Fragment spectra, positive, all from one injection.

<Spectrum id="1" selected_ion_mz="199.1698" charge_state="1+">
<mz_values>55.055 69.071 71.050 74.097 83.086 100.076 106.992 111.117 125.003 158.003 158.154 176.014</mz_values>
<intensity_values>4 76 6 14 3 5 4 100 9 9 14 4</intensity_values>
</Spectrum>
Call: Ion formula C12H23O2+; adduct and structure open. (p = 1.00). RT 33.1 min.
Fragment ions: 55.055: C4H7+ (loss of C8H16O2); 69.071: C5H9+ (loss of C7H14O2); 71.050: C4H7O+ (loss of C8H16O); 111.117: C8H15+ (loss of C4H8O2)

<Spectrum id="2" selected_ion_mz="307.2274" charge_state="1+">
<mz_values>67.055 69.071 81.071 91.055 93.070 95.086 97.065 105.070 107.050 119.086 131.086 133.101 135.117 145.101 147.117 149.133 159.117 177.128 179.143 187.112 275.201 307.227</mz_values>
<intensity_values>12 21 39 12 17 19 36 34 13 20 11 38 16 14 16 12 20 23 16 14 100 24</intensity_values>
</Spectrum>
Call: Ion formula C19H31O3+; adduct and structure open. (p = 1.00). RT 33.5 min.
Fragment ions: 67.055: C5H7+; 69.071: C5H9+; 81.071: C6H9+; 91.055: C7H7+; 93.070: C7H9+; 95.086: C7H11+; 97.065: C6H9O+; 105.070: C8H9+; 107.050: C7H7O+; 119.086: C9H11+ (loss of C10H20O3); 131.086: C10H11+ (loss of C9H20O3); 133.101: C10H13+ (loss of C9H18O3); 135.117: C10H15+ (loss of C9H16O3); 145.101: C11H13+ (loss of C8H18O3); 147.117: C11H15+ (loss of C8H16O3); 149.133: C11H17+ (loss of C8H14O3); 159.117: C12H15+ (loss of C7H16O3); 177.128: C12H17O+ (loss of C7H14O2); 179.143: C12H19O+ (loss of C7H12O2); 275.201: C18H27O2+ (loss of CH4O); 307.227: precursor

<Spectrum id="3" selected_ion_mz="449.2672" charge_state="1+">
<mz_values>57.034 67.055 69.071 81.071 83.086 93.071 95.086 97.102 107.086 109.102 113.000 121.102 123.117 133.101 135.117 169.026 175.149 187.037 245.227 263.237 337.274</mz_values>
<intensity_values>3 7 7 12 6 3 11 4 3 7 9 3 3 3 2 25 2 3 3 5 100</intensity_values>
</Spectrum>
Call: Likely formula C22H41O7P ([M+H]+, ion C22H42O7P+). Likely class: Glycerophospholipids. (p = 0.95). RT 33.6 min.
Fragment ions: 67.055: C5H7+; 69.071: C5H9+; 81.071: C6H9+; 83.086: C6H11+; 95.086: C7H11+; 109.102: C8H13+; 113.000: CH6O4P+; 169.026: C4H10O5P+; 263.237: C18H31O+ (loss of C4H11O6P); 337.274: C21H37O3+ (loss of CH5O4P)
Candidates for C22H41O7P [M+H]+, with the chance of each: CCCCCC=CCC=CCCCCCCCC(=O)OCC(O)COP(=O)(O)OC 0.44; CCCCCC=CCC=CCCCCCCCC(=O)OC(CO)COP(=O)(O)OC (in silico) 0.05; none of these 0.51

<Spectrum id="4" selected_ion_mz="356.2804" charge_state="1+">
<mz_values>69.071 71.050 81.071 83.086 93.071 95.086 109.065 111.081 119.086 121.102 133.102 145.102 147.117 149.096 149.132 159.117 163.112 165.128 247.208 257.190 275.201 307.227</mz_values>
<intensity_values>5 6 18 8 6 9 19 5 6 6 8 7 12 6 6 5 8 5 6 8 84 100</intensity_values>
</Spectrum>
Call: Likely formula C20H34O4 ([M+NH4]+, ion C20H38NO4+). (p = 0.91). RT 34.0 min.
Fragment ions: 69.071: C5H9+; 71.050: C4H7O+; 81.071: C6H9+; 83.086: C6H11+; 93.071: C7H9+; 95.086: C7H11+; 109.065: C7H9O+; 111.081: C7H11O+; 119.086: C9H11+; 121.102: C9H13+; 133.102: C10H13+; 145.102: C11H13+; 147.117: C11H15+; 149.096: C10H13O+; 149.132: C11H17+; 159.117: C12H15+ (loss of C8H23NO4); 163.112: C11H15O+ (loss of C9H23NO3); 165.128: C11H17O+ (loss of C9H21NO3); 257.190: C18H25O+ (loss of C2H13NO3); 275.201: C18H27O2+ (loss of C2H11NO2); 307.227: C19H31O3+ (loss of CH7NO)

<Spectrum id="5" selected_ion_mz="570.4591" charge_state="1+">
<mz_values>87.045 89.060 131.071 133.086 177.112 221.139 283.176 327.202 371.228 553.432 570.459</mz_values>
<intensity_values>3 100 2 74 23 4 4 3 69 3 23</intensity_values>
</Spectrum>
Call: Likely formula C29H60O9 ([M+NH4]+, ion C29H64NO9+). Likely class: Organooxygen compounds. (p = 0.96). RT 34.2 min.
Fragment ions: 89.060: C4H9O2+; 133.086: C6H13O3+; 177.112: C8H17O4+; 221.139: C10H21O5+; 371.228: C16H35O9+ (loss of C13H29N); 570.459: precursor
Candidates for C29H60O9 [M+NH4]+, with the chance of each: CCCCCCCCCCCC(C)OCCOCCOCCOCCOCCOCCOCCOCCO 0.26; CCCCCCCCCCCCCOCCOCCOCCOCCOCCOCCOCCOCCO 0.14; CCCCCCCCCCC(CC)OCCOCCOCCOCCOCCOCCOCCOCCO (in silico) 0.04; CCCCCCC(CCCCCC)OCCOCCOCCOCCOCCOCCOCCOCCO (in silico) 0.03; none of these 0.53

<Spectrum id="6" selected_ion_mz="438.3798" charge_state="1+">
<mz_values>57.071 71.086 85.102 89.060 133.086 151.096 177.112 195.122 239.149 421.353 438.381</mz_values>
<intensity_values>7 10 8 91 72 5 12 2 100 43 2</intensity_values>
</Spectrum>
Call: Likely formula C23H48O6 ([M+NH4]+, ion C23H52NO6+). Likely class: Organooxygen compounds. (p = 0.98). RT 35.3 min.
Fragment ions: 57.071: C4H9+; 71.086: C5H11+; 85.102: C6H13+; 151.096: C6H15O4+; 239.149: C10H23O6+ (loss of C13H29N); 421.353: C23H49O6+ (loss of NH3); 438.381: precursor
Candidates for C23H48O6 [M+NH4]+, with the chance of each: 2-[2-[2-[2-(2-tridecoxyethoxy)ethoxy]ethoxy]ethoxy]ethanol, CCCCCCCCCCCCCOCCOCCOCCOCCOCCO 0.30; none of these 0.70

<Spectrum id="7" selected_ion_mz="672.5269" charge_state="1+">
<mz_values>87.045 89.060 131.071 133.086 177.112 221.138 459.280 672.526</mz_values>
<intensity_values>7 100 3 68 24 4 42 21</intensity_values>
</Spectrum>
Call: Likely formula C34H70O11 ([M+NH4]+, ion C34H74NO11+). Likely class: Organooxygen compounds. (p = 0.93). RT 36.2 min.
Fragment ions: 87.045: C4H7O2+; 89.060: C4H9O2+; 133.086: C6H13O3+; 177.112: C8H17O4+; 459.280: C20H43O11+; 672.526: precursor
Candidates for C34H70O11 [M+NH4]+, with the chance of each: CCCCCCCCCCCCCCOCCOCCOCCOCCOCCOCCOCCOCCOCCOCCO 0.28; CCCCCCCCCCCCC(C)OCCOCCOCCOCCOCCOCCOCCOCCOCCOCCO (in silico) 0.05; none of these 0.67

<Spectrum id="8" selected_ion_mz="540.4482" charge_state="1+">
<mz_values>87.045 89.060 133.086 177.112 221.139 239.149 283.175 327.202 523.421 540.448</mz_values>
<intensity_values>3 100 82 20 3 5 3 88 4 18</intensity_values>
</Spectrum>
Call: Likely formula C28H58O8 ([M+NH4]+, ion C28H62NO8+). Likely class: Organooxygen compounds. (p = 0.97). RT 36.5 min.
Fragment ions: 239.149: C10H23O6+; 327.202: C14H31O8+; 523.421: C28H59O8+ (loss of NH3); 540.448: precursor
Candidates for C28H58O8 [M+NH4]+, with the chance of each: CCCCCCCCCCCCCCOCCOCCOCCOCCOCCOCCOCCO 0.59; none of these 0.41

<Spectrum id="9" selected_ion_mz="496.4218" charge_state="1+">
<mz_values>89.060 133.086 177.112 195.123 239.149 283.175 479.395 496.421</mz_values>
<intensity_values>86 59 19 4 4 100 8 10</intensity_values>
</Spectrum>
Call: Likely formula C26H54O7 ([M+NH4]+, ion C26H58NO7+). Likely class: Organooxygen compounds. (p = 0.92). RT 36.8 min.
Fragment ions: 283.175: C12H27O7+; 479.395: C26H55O7+ (loss of NH3); 496.421: precursor
Candidates for C26H54O7 [M+NH4]+, with the chance of each: 3,6,9,12,15,18-Hexaoxadotriacontan-1-ol, CCCCCCCCCCCCCCOCCOCCOCCOCCOCCOCCO 0.30; CCCCCCCCCCCCC(C)OCCOCCOCCOCCOCCOCCO (in silico) 0.07; none of these 0.63

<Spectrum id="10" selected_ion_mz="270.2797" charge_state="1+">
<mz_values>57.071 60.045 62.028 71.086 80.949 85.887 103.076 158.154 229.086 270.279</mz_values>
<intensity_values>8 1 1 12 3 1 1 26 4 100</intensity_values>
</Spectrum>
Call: Likely formula C17H35NO ([M+H]+, ion C17H36NO+). (p = 0.96). RT 37.3 min.
Fragment ions: 57.071: C4H9+; 71.086: C5H11+ (loss of C12H25NO); 158.154: C9H20NO+ (loss of C8H16); 270.279: precursor
Candidates for C17H35NO [M+H]+, with the chance of each: N,N-bis(2-ethylhexyl)formamide, CCCCC(CC)CN(C=O)CC(CC)CCCC 0.28; N,N-dioctylformamide, CCCCCCCCN(C=O)CCCCCCCC 0.06; N-octylnonanamide, CCCCCCCCNC(=O)CCCCCCCC 0.04; none of these 0.62

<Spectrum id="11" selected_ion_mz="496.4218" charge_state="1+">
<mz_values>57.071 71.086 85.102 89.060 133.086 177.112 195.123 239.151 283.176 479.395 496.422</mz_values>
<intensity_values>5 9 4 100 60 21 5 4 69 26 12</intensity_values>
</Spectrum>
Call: Likely formula C26H54O7 ([M+NH4]+, ion C26H58NO7+). Likely class: Organooxygen compounds. (p = 0.90). RT 37.5 min.
Fragment ions: 57.071: C4H9+; 71.086: C5H11+; 85.102: C6H13+; 195.123: C8H19O5+; 283.176: C12H27O7+; 479.395: C26H55O7+ (loss of NH3); 496.422: precursor
Candidates for C26H54O7 [M+NH4]+, with the chance of each: 3,6,9,12,15,18-Hexaoxadotriacontan-1-ol, CCCCCCCCCCCCCCOCCOCCOCCOCCOCCOCCO 0.30; CCCCCCCCCCCCC(C)OCCOCCOCCOCCOCCOCCO (in silico) 0.07; none of these 0.63

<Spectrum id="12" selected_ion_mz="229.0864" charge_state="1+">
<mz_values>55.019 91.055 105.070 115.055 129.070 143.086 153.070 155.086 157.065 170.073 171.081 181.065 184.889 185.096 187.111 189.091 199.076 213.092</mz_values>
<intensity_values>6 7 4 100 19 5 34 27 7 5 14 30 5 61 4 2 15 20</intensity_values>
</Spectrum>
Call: Ion formula C14H13O3+; adduct and structure open. (p = 1.00). RT 37.8 min.
Fragment ions: 55.019: C3H3O+ (loss of C11H10O2); 91.055: C7H7+ (loss of C7H6O3); 115.055: C9H7+ (loss of C5H6O3); 129.070: C10H9+ (loss of C4H4O3); 143.086: C11H11+ (loss of C3H2O3); 153.070: C12H9+ (loss of C2H4O3); 155.086: C12H11+ (loss of C2H2O3); 157.065: C11H9O+ (loss of C3H4O2); 171.081: C12H11O+ (loss of C2H2O2); 181.065: C13H9O+ (loss of CH4O2); 185.096: C13H13O+ (loss of CO2); 199.076: C13H11O2+ (loss of CH2O)

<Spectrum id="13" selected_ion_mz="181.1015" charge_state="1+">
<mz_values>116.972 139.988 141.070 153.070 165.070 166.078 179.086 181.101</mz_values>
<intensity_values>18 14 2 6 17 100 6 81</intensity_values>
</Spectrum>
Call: Ion formula C14H13+; adduct and structure open. (p = 1.00). RT 40.4 min.
Fragment ions: 153.070: C12H9+ (loss of C2H4); 165.070: C13H9+ (loss of CH4); 166.078: C13H10+•; 181.101: precursor

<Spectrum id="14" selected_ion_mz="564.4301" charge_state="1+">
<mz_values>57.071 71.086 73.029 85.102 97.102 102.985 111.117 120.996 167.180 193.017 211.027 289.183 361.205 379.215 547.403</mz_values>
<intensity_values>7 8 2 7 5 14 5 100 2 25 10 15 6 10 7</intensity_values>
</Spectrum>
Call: Ion formula C30H62NO6S+; adduct and structure open. Likely class: Carboxylic acids and derivatives. (p = 0.98). RT 41.3 min.
Fragment ions: 57.071: C4H9+; 71.086: C5H11+; 85.102: C6H13+; 97.102: C7H13+; 102.985: C3H3O2S+; 111.117: C8H15+; 120.996: C3H5O3S+; 193.017: C6H9O5S+; 211.027: C6H11O6S+; 289.183: C15H29O3S+; 379.215: C18H35O6S+ (loss of C12H27N); 547.403: C30H59O6S+ (loss of NH3)

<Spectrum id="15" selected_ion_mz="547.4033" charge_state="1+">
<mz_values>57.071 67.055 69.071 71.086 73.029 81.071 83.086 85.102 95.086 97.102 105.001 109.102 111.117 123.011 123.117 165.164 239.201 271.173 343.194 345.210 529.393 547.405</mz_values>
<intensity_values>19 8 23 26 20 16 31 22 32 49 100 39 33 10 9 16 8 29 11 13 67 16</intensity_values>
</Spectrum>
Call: Likely formula C30H58O6S ([M+H]+, ion C30H59O6S+). (p = 0.78). RT 41.4 min.
Fragment ions: 57.071: C4H9+; 67.055: C5H7+; 69.071: C5H9+; 71.086: C5H11+; 73.029: C3H5O2+; 81.071: C6H9+; 83.086: C6H11+; 85.102: C6H13+; 95.086: C7H11+; 97.102: C7H13+; 105.001: C3H5O2S+; 109.102: C8H13+; 111.117: C8H15+; 123.011: C3H7O3S+; 123.117: C9H15+; 165.164: C12H21+; 239.201: C15H27O2+; 271.173: C15H27O2S+; 345.210: C18H33O4S+; 529.393: C30H57O5S+ (loss of H2O); 547.405: precursor
Candidates for C30H58O6S [M+H]+, with the chance of each: CCCCCCCCCCC(O)COC(=O)CCSCCC(=O)OCC(O)CCCCCCCCCC (in silico) 0.08; O=C(CCSCCC(=O)OCCCCCCCCCCCCO)OCCCCCCCCCCCCO (in silico) 0.03; none of these 0.89

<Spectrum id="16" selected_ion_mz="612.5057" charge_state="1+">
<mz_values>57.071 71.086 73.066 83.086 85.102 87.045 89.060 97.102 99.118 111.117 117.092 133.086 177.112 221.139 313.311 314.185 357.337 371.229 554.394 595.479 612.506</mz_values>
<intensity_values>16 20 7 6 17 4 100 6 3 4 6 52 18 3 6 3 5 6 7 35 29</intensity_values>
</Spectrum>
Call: Likely formula C32H66O9 ([M+NH4]+, ion C32H70NO9+). Likely class: Organooxygen compounds. (p = 0.94). RT 41.4 min.
Fragment ions: 57.071: C4H9+; 71.086: C5H11+; 73.066: C4H9O+; 83.086: C6H11+; 85.102: C6H13+; 87.045: C4H7O2+; 97.102: C7H13+; 117.092: C6H13O2+; 313.311: C20H41O2+; 371.229: C16H35O9+; 595.479: C32H67O9+ (loss of NH3); 612.506: precursor
Candidates for C32H66O9 [M+NH4]+, with the chance of each: CCCCCCCCCCCCCCCCOCCOCCOCCOCCOCCOCCOCCOCCO 0.49; none of these 0.51

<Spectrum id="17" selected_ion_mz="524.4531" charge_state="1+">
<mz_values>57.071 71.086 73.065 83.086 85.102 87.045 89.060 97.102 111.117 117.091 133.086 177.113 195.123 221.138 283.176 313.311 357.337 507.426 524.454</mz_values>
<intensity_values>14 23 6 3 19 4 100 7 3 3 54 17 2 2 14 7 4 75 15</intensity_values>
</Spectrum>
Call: Likely formula C28H58O7 ([M+NH4]+, ion C28H62NO7+). Likely class: Organooxygen compounds. (p = 0.99). RT 41.6 min.
Fragment ions: 57.071: C4H9+; 71.086: C5H11+; 73.065: C4H9O+; 85.102: C6H13+; 97.102: C7H13+; 283.176: C12H27O7+; 507.426: C28H59O7+ (loss of NH3); 524.454: precursor
Candidates for C28H58O7 [M+NH4]+, with the chance of each: CCCCCCCCCCCCCCCCOCCOCCOCCOCCOCCOCCO 0.49; none of these 0.51

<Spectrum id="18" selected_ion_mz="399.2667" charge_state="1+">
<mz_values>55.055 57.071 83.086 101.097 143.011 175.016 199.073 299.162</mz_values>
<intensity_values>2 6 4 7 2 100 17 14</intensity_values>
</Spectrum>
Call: Likely formula C22H39O4P ([M+H]+, ion C22H40O4P+). Likely class: Organic phosphoric acids and derivatives. (p = 0.98). RT 41.7 min.
Fragment ions: 57.071: C4H9+; 83.086: C6H11+; 101.097: C6H13O+; 175.016: C6H8O4P+
Candidates for C22H39O4P [M+H]+, with the chance of each: bis(2-ethylhexyl) phenyl phosphate, CCCCC(CC)COP(=O)(OCC(CC)CCCC)Oc1ccccc1 0.19; bis(6-methylheptyl) phenyl phosphate, CC(C)CCCCCOP(=O)(OCCCCCC(C)C)Oc1ccccc1 0.17; dioctyl phenyl phosphate, CCCCCCCCOP(=O)(OCCCCCCCC)Oc1ccccc1 0.10; hexadecyl phenyl hydrogen phosphate, CCCCCCCCCCCCCCCCOP(=O)(O)Oc1ccccc1 0.04; phenyl bis(2,4,4-trimethylpentan-2-yl) phosphate, CC(C)(C)CC(C)(C)OP(=O)(Oc1ccccc1)OC(C)(C)CC(C)(C)C 0.03; none of these 0.47

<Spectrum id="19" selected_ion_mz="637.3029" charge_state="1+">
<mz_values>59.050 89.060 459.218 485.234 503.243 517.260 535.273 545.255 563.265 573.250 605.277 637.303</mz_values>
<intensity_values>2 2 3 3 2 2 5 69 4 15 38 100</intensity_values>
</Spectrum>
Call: Likely formula C37H40N4O6 ([M+H]+, ion C37H41N4O6+). Likely class: Tetrapyrroles and derivatives. (p = 0.99). RT 42.2 min.
Fragment ions: 545.255: C34H33N4O3+ (loss of C3H8O3); 563.265: C34H35N4O4+ (loss of C3H6O2); 573.250: C35H33N4O4+ (loss of C2H8O2); 605.277: C36H37N4O5+ (loss of CH4O); 637.303: precursor
Candidates for C37H40N4O6 [M+H]+, with the chance of each: C=Cc1c(C)c2cc3nc(c(CC(=O)OC)c4nc(cc5[nH]c(cc1[nH]2)c(C)c5CC)C(C)=C4C(=O)OC)C(=CCC(=O)OC)C3C 0.26; C=Cc1c(C)c2cc3nc(c(CCC(=O)OC)c4nc(cc5[nH]c(cc1[nH]2)c(C)c5CC)C(C)=C4C(=O)OC)C(CCC(=O)O)=C3C 0.03; none of these 0.71

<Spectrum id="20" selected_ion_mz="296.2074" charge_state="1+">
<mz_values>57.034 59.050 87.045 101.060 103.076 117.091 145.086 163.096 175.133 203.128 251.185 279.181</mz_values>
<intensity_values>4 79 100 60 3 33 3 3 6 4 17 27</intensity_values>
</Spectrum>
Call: Likely formula C13H26O6 ([M+NH4]+, ion C13H30NO6+). (p = 1.00). RT 42.3 min.
Fragment ions: 59.050: C3H7O+; 87.045: C4H7O2+; 101.060: C5H9O2+ (loss of C8H21NO4); 117.091: C6H13O2+ (loss of C7H17NO4); 175.133: C9H19O3+ (loss of C4H11NO3); 251.185: C12H27O5+ (loss of CH3NO); 279.181: C13H27O6+ (loss of NH3)
Candidates for C13H26O6 [M+NH4]+, with the chance of each: CC(O)COC(C)COC(C)COC(C)COC=O (in silico) 0.09; O=COCCCOCCCOCCCOCCCO (in silico) 0.03; CC(COC(C)COC(C)COC(C)CO)OC=O (in silico) 0.03; none of these 0.85

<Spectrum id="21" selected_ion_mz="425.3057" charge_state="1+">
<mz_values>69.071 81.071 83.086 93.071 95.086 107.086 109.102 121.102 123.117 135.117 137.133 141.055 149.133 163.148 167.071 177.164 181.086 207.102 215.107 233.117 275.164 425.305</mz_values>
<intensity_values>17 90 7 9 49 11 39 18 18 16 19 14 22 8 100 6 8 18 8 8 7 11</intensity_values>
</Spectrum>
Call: Ion formula C28H41O3+; adduct and structure open. Likely class: Prenol lipids. (p = 1.00). RT 42.3 min.
Fragment ions: 69.071: C5H9+; 81.071: C6H9+; 83.086: C6H11+; 93.071: C7H9+; 95.086: C7H11+; 107.086: C8H11+; 109.102: C8H13+; 121.102: C9H13+; 123.117: C9H15+; 135.117: C10H15+; 137.133: C10H17+; 141.055: C7H9O3+; 149.133: C11H17+; 163.148: C12H19+; 167.071: C9H11O3+; 177.164: C13H21+; 181.086: C10H13O3+; 207.102: C12H15O3+; 215.107: C14H15O2+; 233.117: C14H17O3+ (loss of C14H24); 275.164: C17H23O3+ (loss of C11H18); 425.305: precursor
Candidates for C28H40O3 [M+H]+, with the chance of each: COC1=CC(=O)C(C)=C(CC=C(C)CCC=C(C)CCC=C(C)CCC=C(C)C)C1=O 0.26; none of these 0.74

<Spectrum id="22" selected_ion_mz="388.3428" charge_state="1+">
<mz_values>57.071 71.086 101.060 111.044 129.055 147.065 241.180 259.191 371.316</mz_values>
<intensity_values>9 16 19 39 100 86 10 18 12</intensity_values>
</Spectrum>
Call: Ion formula C22H46NO4+; adduct and structure open. Likely class: Fatty Acyls. (p = 1.00). RT 42.4 min.
Fragment ions: 57.071: C4H9+; 71.086: C5H11+; 101.060: C5H9O2+; 111.044: C6H7O2+; 129.055: C6H9O3+; 147.065: C6H11O4+; 259.191: C14H27O4+ (loss of C8H19N); 371.316: C22H43O4+ (loss of NH3)

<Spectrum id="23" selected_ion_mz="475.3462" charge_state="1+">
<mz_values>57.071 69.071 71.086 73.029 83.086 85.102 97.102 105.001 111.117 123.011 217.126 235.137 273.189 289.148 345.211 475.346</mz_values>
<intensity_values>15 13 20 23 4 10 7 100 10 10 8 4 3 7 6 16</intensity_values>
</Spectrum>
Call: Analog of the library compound (CCCCCCCCCCCCOC(=O)CCSCCC(=O)OCCCCCCC(O)CCCCC); mass difference -56.0626, -C4H8. 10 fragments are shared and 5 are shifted. Likely C26H50O5S, observed as [M+H]+. The scaffold is a hypothesis. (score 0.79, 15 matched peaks). RT 42.4 min.
Fragment ions: 57.071: C4H9+; 69.071: C5H9+; 71.086: C5H11+; 73.029: C3H5O2+; 83.086: C6H11+; 85.102: C6H13+; 97.102: C7H13+; 105.001: C3H5O2S+; 111.117: C8H15+; 123.011: C3H7O3S+; 217.126: C11H21O2S+; 235.137: C11H23O3S+; 273.189: C15H29O2S+; 289.148: C14H25O4S+ (loss of C12H26O); 345.211: C18H33O4S+ (loss of C8H18O); 475.346: precursor

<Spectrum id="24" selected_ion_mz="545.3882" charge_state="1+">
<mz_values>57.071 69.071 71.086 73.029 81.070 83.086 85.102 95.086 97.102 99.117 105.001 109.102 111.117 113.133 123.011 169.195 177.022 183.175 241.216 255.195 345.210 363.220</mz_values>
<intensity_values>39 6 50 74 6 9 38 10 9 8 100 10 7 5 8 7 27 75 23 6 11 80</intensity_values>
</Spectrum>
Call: Likely formula C30H56O6S ([M+H]+, ion C30H57O6S+). Likely class: Carboxylic acids and derivatives. (p = 0.96). RT 42.6 min.
Fragment ions: 57.071: C4H9+; 69.071: C5H9+; 71.086: C5H11+; 73.029: C3H5O2+; 81.070: C6H9+; 83.086: C6H11+; 85.102: C6H13+; 95.086: C7H11+; 97.102: C7H13+; 99.117: C7H15+; 105.001: C3H5O2S+; 109.102: C8H13+; 111.117: C8H15+; 113.133: C8H17+; 123.011: C3H7O3S+; 169.195: C12H25+; 177.022: C6H9O4S+; 183.175: C12H23O+; 241.216: C15H29O2+; 255.195: C15H27O3+; 345.210: C18H33O4S+; 363.220: C18H35O5S+ (loss of C12H22O)

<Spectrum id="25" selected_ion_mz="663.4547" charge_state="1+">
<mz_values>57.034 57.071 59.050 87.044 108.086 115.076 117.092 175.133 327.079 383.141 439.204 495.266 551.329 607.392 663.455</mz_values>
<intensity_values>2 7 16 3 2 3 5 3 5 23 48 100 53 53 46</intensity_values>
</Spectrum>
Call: [M+H]+, C42H63O4P, CC(C)(C)c1ccc(OP(=O)(Oc2ccc(C(C)(C)C)cc2C(C)(C)C)Oc2ccc(C(C)(C)C)cc2C(C)(C)C)c(C(C)(C)C)c1, Tris(2,4-di-tert-butylphenyl)phosphate [level 2]. Belongs to Organic phosphoric acids and derivatives. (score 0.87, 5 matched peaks). RT 42.7 min.
Fragment ions: 383.141: C22H24O4P+; 439.204: C26H32O4P+; 495.266: C30H40O4P+ (loss of C12H24); 551.329: C34H48O4P+ (loss of C8H16); 607.392: C38H56O4P+ (loss of C4H8); 663.455: precursor

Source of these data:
Organism: Piper methysticum
MS platform: Q Exactive
Material: stem
Strain: Honokane
Dataset: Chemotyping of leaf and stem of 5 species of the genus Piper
Keywords: piper
Repository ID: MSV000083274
